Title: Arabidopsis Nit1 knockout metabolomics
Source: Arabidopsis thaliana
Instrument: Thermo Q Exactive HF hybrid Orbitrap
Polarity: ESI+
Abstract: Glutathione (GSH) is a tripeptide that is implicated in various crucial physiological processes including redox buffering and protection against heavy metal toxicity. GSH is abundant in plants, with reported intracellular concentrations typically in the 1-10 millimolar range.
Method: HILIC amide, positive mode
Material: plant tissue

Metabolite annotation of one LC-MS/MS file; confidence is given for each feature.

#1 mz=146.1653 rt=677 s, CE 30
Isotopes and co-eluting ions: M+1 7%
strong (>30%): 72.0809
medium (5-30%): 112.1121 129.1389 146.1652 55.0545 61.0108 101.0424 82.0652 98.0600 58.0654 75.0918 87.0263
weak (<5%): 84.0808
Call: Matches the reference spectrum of spermidine. Formula C7H19N3, ion [M+H]+, structure NCCCCNCCCN.
Peaks: 55.0545 C4H7+ loss of C3H13N3; 58.0654 C3H8N+ loss of C4H12N2; 72.0809 C4H10N+ loss of C3H10N2; 75.0918 C3H11N2+ loss of C4H9N; 129.1389 C7H17N2+ loss of NH3; 146.1652 C7H20N3+ (precursor)

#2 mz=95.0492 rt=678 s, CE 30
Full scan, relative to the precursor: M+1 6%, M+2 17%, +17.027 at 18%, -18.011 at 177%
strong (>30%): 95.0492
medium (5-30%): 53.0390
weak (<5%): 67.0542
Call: Ion formula C6H7O+; adduct and structure open. May be an in-source fragment. (p = 1.00).
Peaks: 53.0390 C4H5+ loss of C2H2O; 67.0542 C5H7+ loss of CO; 95.0492 C6H7O+ (precursor)

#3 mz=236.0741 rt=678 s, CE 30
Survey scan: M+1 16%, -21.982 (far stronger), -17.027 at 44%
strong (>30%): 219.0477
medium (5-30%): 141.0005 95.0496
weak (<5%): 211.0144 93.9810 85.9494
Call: [M+NH4]+ of C12H10O2S: Diphenylsulfone, O=S(=O)(c1ccccc1)c1ccccc1. (p = 0.95).
Peaks: 95.0496 C6H7O+; 141.0005 C6H5O2S+ loss of C6H9N; 219.0477 C12H11O2S+ loss of NH3
Chance of each structure for C12H10O2S [M+NH4]+: 95% Diphenylsulfone, O=S(=O)(c1ccccc1)c1ccccc1; 5% other

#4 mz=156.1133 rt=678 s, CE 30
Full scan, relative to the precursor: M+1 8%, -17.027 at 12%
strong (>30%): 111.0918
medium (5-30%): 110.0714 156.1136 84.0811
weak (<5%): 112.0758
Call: Ion formula C7H14N3O+; adduct and structure open. (p = 0.98).
Peaks: 84.0811 C5H10N+ loss of C2H4N2O; 110.0714 C5H8N3+ loss of C2H6O; 111.0918 C6H11N2+ loss of CH3NO; 156.1136 C7H14N3O+ (precursor)

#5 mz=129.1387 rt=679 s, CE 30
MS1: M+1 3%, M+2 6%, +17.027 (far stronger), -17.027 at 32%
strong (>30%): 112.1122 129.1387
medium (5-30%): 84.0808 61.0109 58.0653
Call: C7H17N2+; most likely C7H16N2 as [M+H]+. No structure assigned. Class: Organonitrogen compounds. (p = 0.93).
Peaks: 58.0653 C3H8N+ loss of C4H9N; 84.0808 C5H10N+ loss of C2H7N; 112.1122 C7H14N+ loss of NH3; 129.1387 C7H17N2+ (precursor)
Chance of each structure for C7H16N2 [M+H]+: 23% 3-pyrrolidin-1-ylpropan-1-amine, NCCCN1CCCC1; 77% other

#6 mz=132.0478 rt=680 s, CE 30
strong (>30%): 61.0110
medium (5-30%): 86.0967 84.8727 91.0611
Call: Ion formula C5H10NOS+; adduct and structure open. (p = 0.97).
Peaks: 61.0110 C2H5S+ loss of C3H5NO

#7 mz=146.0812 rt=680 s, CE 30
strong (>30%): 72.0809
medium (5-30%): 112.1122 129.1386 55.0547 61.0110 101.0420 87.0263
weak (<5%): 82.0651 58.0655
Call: C6H12NO3+; most likely C6H11NO3 as [M+H]+. No structure assigned. (p = 0.95).
Peaks: 55.0547 C4H7+ loss of C2H5NO3; 58.0655 C3H8N+ loss of C3H4O3; 72.0809 C4H10N+ loss of C2H2O3; 82.0651 C5H8N+ loss of CH2O2 + H2O

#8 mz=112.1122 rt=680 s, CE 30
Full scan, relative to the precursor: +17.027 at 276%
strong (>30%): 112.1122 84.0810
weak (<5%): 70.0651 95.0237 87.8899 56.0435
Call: Ion formula C7H14N+; adduct and structure open. (p = 1.00).
Peaks: 70.0651 C4H8N+ loss of C3H6; 84.0810 C5H10N+ loss of C2H4; 112.1122 C7H14N+ (precursor)

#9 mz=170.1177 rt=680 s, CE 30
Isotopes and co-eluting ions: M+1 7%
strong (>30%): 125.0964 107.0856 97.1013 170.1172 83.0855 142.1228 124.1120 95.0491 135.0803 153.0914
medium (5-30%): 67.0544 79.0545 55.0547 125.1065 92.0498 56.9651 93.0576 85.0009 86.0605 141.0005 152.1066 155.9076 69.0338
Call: Ion formula C9H16NO2+; adduct and structure open. (p = 1.00).
Peaks: 55.0547 C4H7+; 67.0544 C5H7+; 69.0338 C4H5O+; 79.0545 C6H7+ loss of C3H9NO2; 83.0855 C6H11+ loss of C3H5NO2; 86.0605 C4H8NO+ loss of C5H8O; 92.0498 C6H6N+ loss of C3H10O2; 93.0576 C6H7N+•; 95.0491 C6H7O+ loss of C3H9NO; 97.1013 C7H13+ loss of C2H3NO2; 107.0856 C8H11+ loss of CH5NO2; 124.1120 C8H14N+ loss of CH2O2; 125.0964 C8H13O+ loss of CH3NO; 135.0803 C9H11O+ loss of H2O + NH3; 142.1228 C8H16NO+ loss of CO; 152.1066 C9H14NO+ loss of H2O; 153.0914 C9H13O2+ loss of NH3; 170.1172 C9H16NO2+ (precursor)
Chance of each structure for C9H17NO3 [M+H-H2O]+: 10% 9-amino-9-oxononanoic acid, NC(=O)CCCCCCCC(=O)O; 90% other

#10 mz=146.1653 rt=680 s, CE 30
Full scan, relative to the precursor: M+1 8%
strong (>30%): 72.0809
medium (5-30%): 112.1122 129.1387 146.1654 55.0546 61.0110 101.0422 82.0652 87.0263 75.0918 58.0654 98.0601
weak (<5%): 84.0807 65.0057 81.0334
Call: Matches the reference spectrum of spermidine. Formula C7H19N3, ion [M+H]+, structure NCCCCNCCCN.
Peaks: 55.0546 C4H7+ loss of C3H13N3; 58.0654 C3H8N+ loss of C4H12N2; 72.0809 C4H10N+ loss of C3H10N2; 75.0918 C3H11N2+ loss of C4H9N; 129.1387 C7H17N2+ loss of NH3; 146.1654 C7H20N3+ (precursor)

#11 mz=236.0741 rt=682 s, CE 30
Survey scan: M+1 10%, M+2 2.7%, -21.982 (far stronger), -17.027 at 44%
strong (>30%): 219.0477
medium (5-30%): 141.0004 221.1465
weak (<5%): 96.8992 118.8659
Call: Ion formula C12H14NO2S+; adduct and structure open. (p = 0.93).
Peaks: 141.0004 C6H5O2S+ loss of C6H9N; 219.0477 C12H11O2S+ loss of NH3

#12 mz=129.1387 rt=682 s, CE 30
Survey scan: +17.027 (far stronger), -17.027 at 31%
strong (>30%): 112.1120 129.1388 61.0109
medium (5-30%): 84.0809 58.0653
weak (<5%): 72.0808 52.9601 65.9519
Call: C7H17N2+; most likely C7H16N2 as [M+H]+. No structure assigned. (p = 0.93).
Peaks: 58.0653 C3H8N+ loss of C4H9N; 72.0808 C4H10N+ loss of C3H7N; 84.0809 C5H10N+ loss of C2H7N; 112.1120 C7H14N+ loss of NH3; 129.1388 C7H17N2+ (precursor)
Chance of each structure for C7H16N2 [M+H]+: 23% 3-pyrrolidin-1-ylpropan-1-amine, NCCCN1CCCC1; 77% other
